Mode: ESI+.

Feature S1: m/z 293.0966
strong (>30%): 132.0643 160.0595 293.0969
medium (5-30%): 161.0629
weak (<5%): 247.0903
Peaks explained: 247.0903 C9H15N2O6+, 160.0595 C6H10NO4+, 132.0643 C5H10NO3+. [M+H]+ of EDTA (C10H16N2O8); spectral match. O=C(O)CN(CCN(CC(=O)O)CC(=O)O)CC(=O)O. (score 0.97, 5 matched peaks). Eluted at 0.3 min.

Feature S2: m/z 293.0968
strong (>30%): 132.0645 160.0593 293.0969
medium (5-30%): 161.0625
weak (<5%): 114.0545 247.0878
Assigned ions: 160.0593 C6H10NO4+, 132.0645 C5H10NO3+. [M+H]+ of C10H16N2O8: EDTA, O=C(O)CN(CCN(CC(=O)O)CC(=O)O)CC(=O)O. Eluted at 0.3 min.
Chance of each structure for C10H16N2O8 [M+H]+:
  EDTA, O=C(O)CN(CCN(CC(=O)O)CC(=O)O)CC(=O)O (0.94)
  not listed (0.06)

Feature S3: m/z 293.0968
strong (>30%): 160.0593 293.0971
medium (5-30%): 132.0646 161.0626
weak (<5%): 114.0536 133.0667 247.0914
Fragment formulas: 160.0593 C6H10NO4+, 132.0646 C5H10NO3+. [M+H]+ of C10H16N2O8: EDTA, O=C(O)CN(CCN(CC(=O)O)CC(=O)O)CC(=O)O. Eluted at 0.3 min.
Chance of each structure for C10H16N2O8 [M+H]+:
  EDTA, O=C(O)CN(CCN(CC(=O)O)CC(=O)O)CC(=O)O (0.94)
  not listed (0.06)

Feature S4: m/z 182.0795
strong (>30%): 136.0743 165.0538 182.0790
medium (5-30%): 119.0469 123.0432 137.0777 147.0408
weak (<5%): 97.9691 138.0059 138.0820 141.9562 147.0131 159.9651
Losses: H3N (ammonia) to 165.0538, CH2O2 (formic acid (or H2O + CO)) to 136.0743. Marker ions: 136.0743 tyrosine immonium. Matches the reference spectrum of Tyrosine. Formula C9H11NO3, ion [M+H]+, structure NC(Cc1ccc(O)cc1)C(=O)O. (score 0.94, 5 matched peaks). Eluted at 0.4 min.

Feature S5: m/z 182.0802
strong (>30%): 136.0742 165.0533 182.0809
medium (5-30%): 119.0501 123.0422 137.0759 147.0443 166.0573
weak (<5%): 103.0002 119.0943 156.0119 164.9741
The precursor loses H3N (ammonia) to 165.0533, CH2O2 (formic acid (or H2O + CO)) to 136.0742. Marker ions: 136.0742 tyrosine immonium. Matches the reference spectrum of Tyrosine. Formula C9H11NO3, ion [M+H]+, structure NC(Cc1ccc(O)cc1)C(=O)O. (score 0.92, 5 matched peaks). Eluted at 0.4 min.

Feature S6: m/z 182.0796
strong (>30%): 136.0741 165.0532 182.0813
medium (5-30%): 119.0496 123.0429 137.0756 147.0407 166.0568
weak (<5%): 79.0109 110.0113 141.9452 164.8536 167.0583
Main product ions: 165.0532 C9H9O3+, 136.0741 C8H10NO+, 123.0429 C7H7O2+. [M+H]+ of Tyrosine (C9H11NO3); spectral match. NC(Cc1ccc(O)cc1)C(=O)O. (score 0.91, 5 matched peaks). Eluted at 0.4 min.

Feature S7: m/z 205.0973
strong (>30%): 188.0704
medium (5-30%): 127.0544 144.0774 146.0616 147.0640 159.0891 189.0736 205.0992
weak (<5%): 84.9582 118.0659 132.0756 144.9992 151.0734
The precursor loses H3N (ammonia) to 188.0704. Level 2: Tryptophan | C11H12N2O2 | [M+H]+ | NC(Cc1c[nH]c2ccccc12)C(=O)O The spectrum does not separate it from O=C(O)CNCc1c[nH]c2ccccc12. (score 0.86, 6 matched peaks). Eluted at 1.3 min.

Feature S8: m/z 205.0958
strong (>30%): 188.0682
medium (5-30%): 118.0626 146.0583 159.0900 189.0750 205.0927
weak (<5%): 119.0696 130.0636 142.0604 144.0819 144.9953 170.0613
Neutral losses: CH2O2 (formic acid (or H2O + CO)) to 159.0900. Diagnostic: 159.0900 tryptophan immonium. Level 2: Tryptophan | C11H12N2O2 | [M+H]+ | c12ccccc1[nH]cc2CC(N)C(=O)O Ambiguous: O=C(O)CNCc1c[nH]c2ccccc12 fits too. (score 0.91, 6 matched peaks). Eluted at 1.3 min.

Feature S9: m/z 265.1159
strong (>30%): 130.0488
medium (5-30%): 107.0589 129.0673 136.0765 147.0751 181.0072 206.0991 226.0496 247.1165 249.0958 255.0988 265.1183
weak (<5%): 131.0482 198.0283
Fragments: 147.0751 C5H11N2O3+, 130.0488 C5H8NO3+, 129.0673 C5H9N2O2+. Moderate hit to Phenylacetylglutamine, NC(=O)CCC(NC(=O)Cc1ccccc1)C(=O)O; C13H16N2O4 as [M+H]+. The formula is firmer than the structure. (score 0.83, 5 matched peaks). Eluted at 2.2 min.

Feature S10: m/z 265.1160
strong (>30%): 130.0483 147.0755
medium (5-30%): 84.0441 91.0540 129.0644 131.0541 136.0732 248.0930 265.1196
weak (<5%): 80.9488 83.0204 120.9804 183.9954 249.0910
Neutral losses: H3N (ammonia) to 248.0930. Diagnostic: 91.0540 benzyl/tropylium. Phenylacetylglutamine, C13H16N2O4, [M+H]+, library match (level 2). SMILES c1(CC(=O)NC(CCC(N)=O)C(=O)O)ccccc1. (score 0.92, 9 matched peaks). Eluted at 2.2 min.

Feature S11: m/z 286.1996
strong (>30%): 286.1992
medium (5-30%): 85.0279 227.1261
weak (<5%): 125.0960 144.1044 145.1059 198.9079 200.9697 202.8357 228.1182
Peaks explained: 227.1261 C12H19O4+, 125.0960 C8H13O+, 85.0279 C4H5O2+. Composition C15H28NO4+; not identified further. Likely class: Fatty Acyls. Eluted at 2.9 min.

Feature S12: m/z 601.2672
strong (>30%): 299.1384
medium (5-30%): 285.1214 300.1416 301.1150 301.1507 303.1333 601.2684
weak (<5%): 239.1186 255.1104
Composition C33H37N4O7+; not identified further. Likely class: Tetrapyrroles and derivatives. Eluted at 3.6 min.

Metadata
Organism: Homo sapiens
Instrument: maXis
Preparation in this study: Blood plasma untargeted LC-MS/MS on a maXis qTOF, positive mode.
Material: blood plasma
Time: 030 min after dosing
Method: LC-MS/MS positive mode maXis
Treatment: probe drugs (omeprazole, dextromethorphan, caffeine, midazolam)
Clinical group: before antibiotics
Data set: INN - Drug Metabolism Blood
Accession: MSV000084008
